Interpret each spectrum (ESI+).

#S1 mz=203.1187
strong (>30%): 105.0343 [C7H5O+ loss of C5H10N2] 109.1019 [C8H13+ loss of C4H2N2O]
medium (5-30%): 100.0765 [C5H10NO+] 110.0609 [C6H8NO+ loss of C6H7N] 118.0658 [C8H8N+ loss of C4H7NO] 127.1124 144.0813 [C10H10N+ loss of C2H5NO] 162.0554 180.0375 189.0425 203.1193 [precursor]
weak (<5%): 82.0660 [C5H8N+] 107.0862 168.0376
ID: The ion is C12H15N2O+. (p = 0.94). Elutes at 3.9 min.

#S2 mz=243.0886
strong (>30%): 243.0885 [precursor]
medium (5-30%): 172.0875 [C10H10N3+ loss of C2HNO2] 216.0776 [C11H10N3O2+ loss of HCN]
weak (<5%): 170.0714 174.1036 190.0980 198.0668 [C11H8N3O+ loss of CH3NO] 200.0826 [C11H10N3O+ loss of HNCO] 218.0935
ID: [M+H]+, C12H10N4O2, Cc1cc2nc3[nH]c(=O)[nH]c(=O)c3nc2cc1C, lumichrome [level 2] Regioisomers cannot be ruled out by MS2. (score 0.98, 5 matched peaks). Elutes at 3.8 min.

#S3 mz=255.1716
strong (>30%): 86.0973 [C5H12N+] 195.1499 [C11H19N2O+ loss of C2H4O2] 255.1711 [precursor]
medium (5-30%): 110.0608 [C6H8NO+] 112.0764 [C6H10NO+] 142.0868 [C7H12NO2+] 163.0732 223.1448 [C12H19N2O2+ loss of CH4O]
weak (<5%): 82.0660 [C5H8N+] 177.1393
ID: Formula C13H22N2O3 ([M+H]+), rings plus double bonds: 4. No structure assigned. Elutes at 3.9 min.

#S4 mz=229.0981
strong (>30%): 211.0873 [C13H11N2O+ loss of H2O]
medium (5-30%): 185.0717 [C11H9N2O+ loss of C2H4O] 193.0767 [C13H9N2+ loss of 2 H2O] 194.0846 [C13H10N2+•] 229.0979 [precursor]
weak (<5%): 167.0611 [C11H7N2+ loss of C2H6O2]
ID: The ion is C13H13N2O2+. (p = 0.99). Elutes at 3.8 min.

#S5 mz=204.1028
strong (>30%): 204.1027 [precursor]
medium (5-30%): 144.0813 [C10H10N+ loss of C2H4O2] 172.0763 [C11H10NO+ loss of CH4O] 187.0760 [C12H11O2+ loss of NH3]
weak (<5%): 86.0608 103.0549 [C8H7+] 117.0705 [C9H9+ loss of C3H5NO2] 134.0607 [C8H8NO+ loss of C4H6O] 145.0655 [C10H9O+ loss of C2H5NO] 146.0606 [C9H8NO+ loss of C3H6O] 159.0809 176.1077 [C11H14NO+ loss of CO] 186.0918 [C12H12NO+ loss of H2O]
ID: The ion is C12H14NO2+. (p = 1.00). Elutes at 3.9 min.

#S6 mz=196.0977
strong (>30%): 136.0762 [C8H10NO+ loss of C2H4O2] 150.0919 [C9H12NO+ loss of CH2O2] 168.1025 [C9H14NO2+ loss of CO]
medium (5-30%): 82.0660 [C5H8N+] 132.0386
weak (<5%): 87.0449 [C4H7O2+] 113.9644 141.0445 154.0867 196.0975 [precursor]
ID: The ion is C10H14NO3+. (p = 1.00). Elutes at 3.9 min.

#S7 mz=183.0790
strong (>30%): 98.9849 [H4O4P+ loss of C6H12] 127.0160 [C2H8O4P+ loss of C4H8]
medium (5-30%): 155.0473 [C4H12O4P+ loss of C2H4]
weak (<5%): 113.9643
ID: Triethyl phosphate, CCOP(=O)(OCC)OCC; C6H15O4P, [M+H]+. No standard was run. (p = 0.98). Elutes at 3.9 min.
Structure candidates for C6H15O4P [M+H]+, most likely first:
Triethyl phosphate, CCOP(=O)(OCC)OCC, p=0.98
something else, p=0.02

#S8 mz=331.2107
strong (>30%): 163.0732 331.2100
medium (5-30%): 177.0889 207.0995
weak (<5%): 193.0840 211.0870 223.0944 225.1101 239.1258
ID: Likely formula C15H32O6 ([M+Na]+, ion C15H32NaO6+). Likely class: Organooxygen compounds. This ion alone may not settle the call. (p = 0.93). Elutes at 3.9 min.

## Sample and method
The study covers: Epicoccum, Bacillus
MS platform: Q Exactive
Preparation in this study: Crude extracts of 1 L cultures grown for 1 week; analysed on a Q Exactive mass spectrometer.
Time: 1 week
Setting: light
Material: crude extract of culture
Title: Florida Citrus Strains crude extracts - 02212020
Tags: citrus
Accession: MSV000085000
